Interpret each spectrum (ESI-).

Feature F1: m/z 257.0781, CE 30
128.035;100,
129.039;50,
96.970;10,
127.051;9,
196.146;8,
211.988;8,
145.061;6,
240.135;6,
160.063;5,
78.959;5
The ion is C10H13N2O6-. Class: Carboxylic acids and derivatives. Retention 61 s.
Peak assignments: 127.051 C5H7N2O2- | 128.035 C5H6NO3- | 145.061 C5H9N2O3-

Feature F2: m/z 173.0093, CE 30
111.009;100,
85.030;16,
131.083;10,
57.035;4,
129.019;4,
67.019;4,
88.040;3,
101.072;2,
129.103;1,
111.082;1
Ion C6H5O6-, likely [M-H]- of C6H6O6; structure open. Retention 62 s.
Possible structures (probability): 4-hydroxy-2,6-dioxooxane-4-carboxylic acid, O=C1CC(O)(C(=O)O)CC(=O)O1 as [M-H]- (in silico): 0.06 | 5-oxooxolane-2,3-dicarboxylic acid, O=C1CC(C(=O)O)C(C(=O)O)O1 as [M-H]-: 0.06 | 3-(carboxymethyl)-4-oxooxetane-2-carboxylic acid, O=C(O)CC1C(=O)OC1C(=O)O as [M-H]-: 0.05 | 3,4-dihydroxyhexa-2,4-dienedioic acid, O=C(O)C=C(O)C(O)=CC(=O)O as [M-H]-: 0.04 | Citric acid, O=C(O)CC(O)(CC(=O)O)C(=O)O as [M-H-H2O]-: 0.04 | none of these: 0.75
Peak assignments: 57.035 C3H5O- | 85.030 C4H5O2- | 111.009 C5H3O3- | 129.019 C5H5O4-

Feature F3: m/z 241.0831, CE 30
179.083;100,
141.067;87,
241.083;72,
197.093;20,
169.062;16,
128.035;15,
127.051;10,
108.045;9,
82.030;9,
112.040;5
Ion C10H13N2O5-, likely [M-H]- of C10H14N2O5; structure open. Class: Carboxylic acids and derivatives. Retention 62 s.
Possible structures for C10H14N2O5 [M-H]- (probability): O=C1CCC(C(=O)N2CC(O)CC2C(=O)O)N1 (in silico): 0.16 | none of these: 0.84
Peak assignments: 82.030 C4H4NO- | 108.045 C6H6NO- | 112.040 C5H6NO2- | 127.051 C5H7N2O2- | 128.035 C5H6NO3- | 141.067 C6H9N2O2- | 169.062 C7H9N2O3- | 179.083 C9H11N2O2- | 197.093 C9H13N2O3- | 241.083 precursor

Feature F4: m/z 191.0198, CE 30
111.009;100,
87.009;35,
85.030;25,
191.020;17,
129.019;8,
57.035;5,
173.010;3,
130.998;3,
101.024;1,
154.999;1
Neutral formula C6H8O7 ([M-H]-); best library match Citric acid, SMILES O=C(O)CC(O)(CC(=O)O)C(=O)O. Class: Organic acids and derivatives > Carboxylic acids and derivatives. Retention 63 s.
Peak assignments: 57.035 C3H5O- | 85.030 C4H5O2- | 87.009 C3H3O3- | 101.024 C4H5O3- | 111.009 C5H3O3- | 129.019 C5H5O4- | 130.998 C4H3O5- (*C(O)(CC(=O)O)C(=O)O) | 173.010 C6H5O6- | 191.020 precursor

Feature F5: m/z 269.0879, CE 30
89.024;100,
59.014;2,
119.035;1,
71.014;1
The ion is C9H17O9-. Retention 63 s.
Peak assignments: 89.024 C3H5O3-

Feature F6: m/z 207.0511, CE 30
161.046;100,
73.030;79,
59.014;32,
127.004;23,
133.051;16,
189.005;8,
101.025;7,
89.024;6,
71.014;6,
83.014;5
The ion is C7H11O7-. Retention 64 s.
Peak assignments: 59.014 C2H3O2- | 71.014 C3H3O2- | 73.030 C3H5O2- | 83.014 C4H3O2- | 89.024 C3H5O3- | 101.025 C4H5O3- | 127.004 C5H3O4- | 133.051 C5H9O4- | 161.046 C6H9O5-

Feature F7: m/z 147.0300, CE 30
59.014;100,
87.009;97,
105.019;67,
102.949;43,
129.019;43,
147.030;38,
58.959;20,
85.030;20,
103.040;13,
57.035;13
The ion is C5H7O5-. Retention 64 s.
Peak assignments: 57.035 C3H5O- | 59.014 C2H3O2- | 85.030 C4H5O2- | 87.009 C3H3O3- | 103.040 C4H7O3- | 105.019 C3H5O4- | 129.019 C5H5O4- | 147.030 precursor

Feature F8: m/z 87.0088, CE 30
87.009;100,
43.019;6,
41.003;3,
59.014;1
The ion is C3H3O3-. Retention 64 s.
Peak assignments: 41.003 C2HO- | 43.019 C2H3O- | 59.014 C2H3O2- | 87.009 precursor

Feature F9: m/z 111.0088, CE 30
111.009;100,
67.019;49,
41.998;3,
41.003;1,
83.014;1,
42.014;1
The ion is C5H3O3-. Retention 64 s.
Peak assignments: 67.019 C4H3O- | 111.009 precursor

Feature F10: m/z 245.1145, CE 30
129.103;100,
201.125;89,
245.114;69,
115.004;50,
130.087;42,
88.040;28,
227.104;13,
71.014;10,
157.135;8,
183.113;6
The ion is C10H17N2O5-. Class: Carboxylic acids and derivatives. Retention 66 s.
Peak assignments: 71.014 C3H3O2- | 88.040 C3H6NO2- | 115.004 C4H3O4- | 129.103 C6H13N2O- | 130.087 C6H12NO2- | 157.135 C8H17N2O- | 183.113 C9H15N2O2- | 201.125 C9H17N2O3- | 227.104 C10H15N2O4- | 245.114 precursor

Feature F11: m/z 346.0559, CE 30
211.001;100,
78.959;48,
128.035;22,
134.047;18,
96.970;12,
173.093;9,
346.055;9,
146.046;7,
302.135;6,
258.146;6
3'-AMP, Nc1ncnc2c1ncn2C1OC(CO)C(OP(=O)(O)O)C1O or a close isomer (C10H14N5O7P, [M-H]-). Retention 66 s.
Possible structures for C10H14N5O7P [M-H]- (probability): 2'-Adenylic acid, Nc1ncnc2c1ncn2C1OC(CO)C(O)C1OP(=O)(O)O: 0.14 | 3'-AMP, Nc1ncnc2c1ncn2C1OC(CO)C(OP(=O)(O)O)C1O: 0.10 | none of these: 0.76
Peak assignments: 78.959 O3P- | 96.970 H2O4P- | 128.035 C5H6NO3- | 134.047 C5H4N5- | 146.046 C5H8NO4- | 173.093 C7H13N2O3- | 211.001 C5H8O7P- | 346.055 precursor

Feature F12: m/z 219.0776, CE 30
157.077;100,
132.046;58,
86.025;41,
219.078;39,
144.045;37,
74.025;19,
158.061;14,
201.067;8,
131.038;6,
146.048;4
The ion is C11H11N2O3-. Class: Indoles and derivatives. Retention 67 s.
Peak assignments: 74.025 C2H4NO2- | 86.025 C3H4NO2- | 132.046 C8H6NO- | 144.045 C9H6NO- | 157.077 C10H9N2- | 158.061 C10H8NO- | 201.067 C11H9N2O2- | 219.078 precursor

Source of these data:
Organism or sample type: Lacticaseibacillus casei
Mass spectrometer: Thermo Orbitrap Exploris 120
Dose: 1.5 mM
Material: bacterial cells
Medium: MRS
Time: 2 hours
Treatment: hydrogen peroxide oxidative stress
Method: negative ion mode, reversed phase
Genotype: wild type
Project: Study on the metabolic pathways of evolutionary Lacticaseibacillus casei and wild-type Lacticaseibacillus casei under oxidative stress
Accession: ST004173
